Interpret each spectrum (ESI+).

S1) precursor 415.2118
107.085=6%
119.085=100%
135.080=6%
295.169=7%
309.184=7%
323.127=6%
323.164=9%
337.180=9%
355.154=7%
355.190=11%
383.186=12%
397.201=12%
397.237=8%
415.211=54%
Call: Ion formula C24H31O6+; adduct and structure open. RT 551 s.
Peaks:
- 415.211 = C24H31O6+ (precursor)
- 397.201 = C24H29O5+ loss of H2O
- 383.186 = C23H27O5+ loss of CH4O
- 355.190 = C22H27O4+ loss of C2H4O2
- 355.154 = C21H23O5+ loss of C3H8O
- 337.180 = C22H25O3+ loss of C2H6O3
- 323.164 = C21H23O3+ loss of C3H8O3
- 309.184 = C21H25O2+ loss of C3H6O4
- 295.169 = C20H23O2+ loss of C4H8O4
- 135.080 = C9H11O+
- 119.085 = C9H11+
- 107.085 = C8H11+

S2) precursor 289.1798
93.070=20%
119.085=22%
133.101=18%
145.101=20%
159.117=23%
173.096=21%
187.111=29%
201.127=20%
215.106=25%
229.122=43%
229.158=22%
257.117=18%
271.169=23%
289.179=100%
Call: Ion formula C18H25O3+; adduct and structure open. RT 553 s.
Peaks:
- 289.179 = C18H25O3+ (precursor)
- 271.169 = C18H23O2+ loss of H2O
- 229.158 = C16H21O+ loss of C2H4O2
- 229.122 = C15H17O2+ loss of C3H8O
- 215.106 = C14H15O2+ loss of C4H10O
- 201.127 = C14H17O+ loss of C4H8O2
- 187.111 = C13H15O+ loss of C5H10O2
- 173.096 = C12H13O+ loss of C6H12O2
- 159.117 = C12H15+ loss of C6H10O3
- 145.101 = C11H13+ loss of C7H12O3
- 133.101 = C10H13+ loss of C8H12O3
- 119.085 = C9H11+ loss of C9H14O3
- 93.070 = C7H9+ loss of C11H16O3

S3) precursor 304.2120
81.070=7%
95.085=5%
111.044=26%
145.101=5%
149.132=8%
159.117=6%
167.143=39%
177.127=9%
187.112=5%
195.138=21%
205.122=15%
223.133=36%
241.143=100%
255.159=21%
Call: Ion formula C15H30NO5+; adduct and structure open. RT 554 s.
Peaks:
- 255.159 = C14H23O4+ loss of CH7NO
- 241.143 = C13H21O4+ loss of C2H9NO
- 223.133 = C13H19O3+ loss of C2H11NO2
- 205.122 = C13H17O2+ loss of C2H13NO3
- 195.138 = C12H19O2+ loss of C3H11NO3
- 187.112 = C13H15O+ loss of C2H15NO4
- 177.127 = C12H17O+ loss of C3H13NO4
- 167.143 = C11H19O+ loss of C4H11NO4
- 159.117 = C12H15+ loss of C3H15NO5
- 149.132 = C11H17+ loss of C4H13NO5
- 145.101 = C11H13+ loss of C4H17NO5
- 111.044 = C6H7O2+ loss of C9H23NO3
- 95.085 = C7H11+
- 81.070 = C6H9+

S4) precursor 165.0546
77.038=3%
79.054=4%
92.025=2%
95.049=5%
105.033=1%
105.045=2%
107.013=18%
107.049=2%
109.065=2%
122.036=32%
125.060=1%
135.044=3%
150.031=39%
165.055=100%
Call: Unassigned. RT 555 s.

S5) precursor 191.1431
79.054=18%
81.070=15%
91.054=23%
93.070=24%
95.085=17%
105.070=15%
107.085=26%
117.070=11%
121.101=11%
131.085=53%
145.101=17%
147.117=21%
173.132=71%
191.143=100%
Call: Level 3: related to the [M+H]+ ion of b-Caryophyllene oxide, C=C1CCC2OC2(C)CCC2C1CC2(C)C, with -C2H6 (-30.0470 Da). That gives C13H18O ([M+H]+). The scaffold is a hypothesis. RT 556 s.
Peaks:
- 191.143 = C13H19O+ (precursor)
- 173.132 = C13H17+ loss of H2O
- 147.117 = C11H15+ loss of C2H4O
- 145.101 = C11H13+ loss of C2H6O
- 131.085 = C10H11+ loss of C3H8O
- 121.101 = C9H13+ loss of C4H6O
- 117.070 = C9H9+ loss of C4H10O
- 107.085 = C8H11+ loss of C5H8O
- 105.070 = C8H9+ loss of C5H10O
- 95.085 = C7H11+ loss of C6H8O
- 93.070 = C7H9+ loss of C6H10O
- 91.054 = C7H7+ loss of C6H12O
- 81.070 = C6H9+ loss of C7H10O
- 79.054 = C6H7+ loss of C7H12O

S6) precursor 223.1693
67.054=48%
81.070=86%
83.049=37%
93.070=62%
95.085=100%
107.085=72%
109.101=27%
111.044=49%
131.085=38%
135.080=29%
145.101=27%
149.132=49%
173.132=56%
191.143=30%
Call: Ion formula C14H23O2+; adduct and structure open. RT 556 s.
Peaks:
- 191.143 = C13H19O+ loss of CH4O
- 173.132 = C13H17+ loss of CH6O2
- 149.132 = C11H17+ loss of C3H6O2
- 145.101 = C11H13+ loss of C3H10O2
- 135.080 = C9H11O+ loss of C5H12O
- 111.044 = C6H7O2+ loss of C8H16
- 109.101 = C8H13+ loss of C6H10O2
- 107.085 = C8H11+ loss of C6H12O2
- 95.085 = C7H11+ loss of C7H12O2
- 93.070 = C7H9+ loss of C7H14O2
- 83.049 = C5H7O+ loss of C9H16O
- 81.070 = C6H9+ loss of C8H14O2
- 67.054 = C5H7+ loss of C9H16O2

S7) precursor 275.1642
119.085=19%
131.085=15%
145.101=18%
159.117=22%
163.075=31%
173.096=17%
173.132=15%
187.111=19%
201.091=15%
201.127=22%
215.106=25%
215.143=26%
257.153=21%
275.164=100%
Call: Ion formula C17H23O3+; adduct and structure open. RT 557 s.
Peaks:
- 275.164 = C17H23O3+ (precursor)
- 257.153 = C17H21O2+ loss of H2O
- 215.143 = C15H19O+ loss of C2H4O2
- 215.106 = C14H15O2+ loss of C3H8O
- 201.127 = C14H17O+ loss of C3H6O2
- 201.091 = C13H13O2+ loss of C4H10O
- 187.111 = C13H15O+ loss of C4H8O2
- 173.132 = C13H17+ loss of C4H6O3
- 173.096 = C12H13O+ loss of C5H10O2
- 163.075 = C10H11O2+ loss of C7H12O
- 159.117 = C12H15+ loss of C5H8O3
- 145.101 = C11H13+ loss of C6H10O3
- 131.085 = C10H11+ loss of C7H12O3
- 119.085 = C9H11+ loss of C8H12O3

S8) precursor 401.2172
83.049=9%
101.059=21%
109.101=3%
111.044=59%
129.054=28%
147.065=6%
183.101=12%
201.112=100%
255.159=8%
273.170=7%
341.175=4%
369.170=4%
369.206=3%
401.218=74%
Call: Ion formula C20H33O8+; adduct and structure open. RT 561 s.
Peaks:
- 401.218 = C20H33O8+ (precursor)
- 273.170 = C14H25O5+ loss of C6H8O3
- 255.159 = C14H23O4+ loss of C6H10O4
- 201.112 = C10H17O4+
- 183.101 = C10H15O3+
- 147.065 = C6H11O4+
- 129.054 = C6H9O3+
- 111.044 = C6H7O2+
- 101.059 = C5H9O2+
- 83.049 = C5H7O+

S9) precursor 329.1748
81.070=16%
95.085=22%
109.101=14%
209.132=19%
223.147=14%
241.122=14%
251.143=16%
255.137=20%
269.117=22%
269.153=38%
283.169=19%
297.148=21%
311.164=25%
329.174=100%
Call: Ion formula C20H25O4+; adduct and structure open. RT 561 s.
Peaks:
- 329.174 = C20H25O4+ (precursor)
- 311.164 = C20H23O3+ loss of H2O
- 297.148 = C19H21O3+ loss of CH4O
- 283.169 = C19H23O2+ loss of CH2O2
- 269.153 = C18H21O2+ loss of C2H4O2
- 269.117 = C17H17O3+ loss of C3H8O
- 255.137 = C17H19O2+ loss of C3H6O2
- 251.143 = C18H19O+ loss of C2H6O3
- 241.122 = C16H17O2+ loss of C4H8O2
- 223.147 = C17H19+ loss of C3H6O4
- 209.132 = C16H17+ loss of C4H8O4
- 109.101 = C8H13+
- 95.085 = C7H11+
- 81.070 = C6H9+

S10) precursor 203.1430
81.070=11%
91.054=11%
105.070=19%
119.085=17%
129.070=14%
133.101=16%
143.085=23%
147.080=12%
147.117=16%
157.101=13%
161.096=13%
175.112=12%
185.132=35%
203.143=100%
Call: Level 3: related to the [M+H-H2O]+ ion of 8a-methyl-3,5-dimethylidene-dodecahydronaphtho[2,3-b]furan-2-one, C=C1C(=O)OC2CC3(C)CCCC(=C)C3CC12, with -C (-12.0000 Da). Ion formula C14H19O+. The scaffold is a hypothesis. RT 562 s.
Peaks:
- 203.143 = C14H19O+ (precursor)
- 185.132 = C14H17+ loss of H2O
- 175.112 = C12H15O+ loss of C2H4
- 161.096 = C11H13O+ loss of C3H6
- 157.101 = C12H13+ loss of C2H6O
- 147.117 = C11H15+ loss of C3H4O
- 147.080 = C10H11O+ loss of C4H8
- 143.085 = C11H11+ loss of C3H8O
- 133.101 = C10H13+ loss of C4H6O
- 129.070 = C10H9+ loss of C4H10O
- 119.085 = C9H11+ loss of C5H8O
- 105.070 = C8H9+ loss of C6H10O
- 91.054 = C7H7+ loss of C7H12O
- 81.070 = C6H9+ loss of C8H10O

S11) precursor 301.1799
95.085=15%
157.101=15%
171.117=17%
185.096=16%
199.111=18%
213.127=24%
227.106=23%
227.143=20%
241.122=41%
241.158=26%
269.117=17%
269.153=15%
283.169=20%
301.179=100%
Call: Ion formula C19H25O3+; adduct and structure open. RT 562 s.
Peaks:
- 301.179 = C19H25O3+ (precursor)
- 283.169 = C19H23O2+ loss of H2O
- 269.153 = C18H21O2+ loss of CH4O
- 241.158 = C17H21O+ loss of C2H4O2
- 241.122 = C16H17O2+ loss of C3H8O
- 227.143 = C16H19O+ loss of C3H6O2
- 227.106 = C15H15O2+ loss of C4H10O
- 213.127 = C15H17O+ loss of C4H8O2
- 199.111 = C14H15O+ loss of C5H10O2
- 185.096 = C13H13O+ loss of C6H12O2
- 171.117 = C13H15+ loss of C6H10O3
- 157.101 = C12H13+ loss of C7H12O3
- 95.085 = C7H11+

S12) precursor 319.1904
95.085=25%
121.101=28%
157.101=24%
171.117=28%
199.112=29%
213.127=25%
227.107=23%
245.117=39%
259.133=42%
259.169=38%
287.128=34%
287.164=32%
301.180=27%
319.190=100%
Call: Ion formula C19H27O4+; adduct and structure open. RT 562 s.
Peaks:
- 319.190 = C19H27O4+ (precursor)
- 301.180 = C19H25O3+ loss of H2O
- 287.164 = C18H23O3+ loss of CH4O
- 259.169 = C17H23O2+ loss of C2H4O2
- 259.133 = C16H19O3+ loss of C3H8O
- 245.117 = C15H17O3+ loss of C4H10O
- 213.127 = C15H17O+ loss of C4H10O3
- 199.112 = C14H15O+ loss of C5H12O3
- 171.117 = C13H15+ loss of C6H12O4
- 157.101 = C12H13+ loss of C7H14O4
- 121.101 = C9H13+ loss of C10H14O4
- 95.085 = C7H11+

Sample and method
Acquired on: Orbitrap Fusion Lumos
Study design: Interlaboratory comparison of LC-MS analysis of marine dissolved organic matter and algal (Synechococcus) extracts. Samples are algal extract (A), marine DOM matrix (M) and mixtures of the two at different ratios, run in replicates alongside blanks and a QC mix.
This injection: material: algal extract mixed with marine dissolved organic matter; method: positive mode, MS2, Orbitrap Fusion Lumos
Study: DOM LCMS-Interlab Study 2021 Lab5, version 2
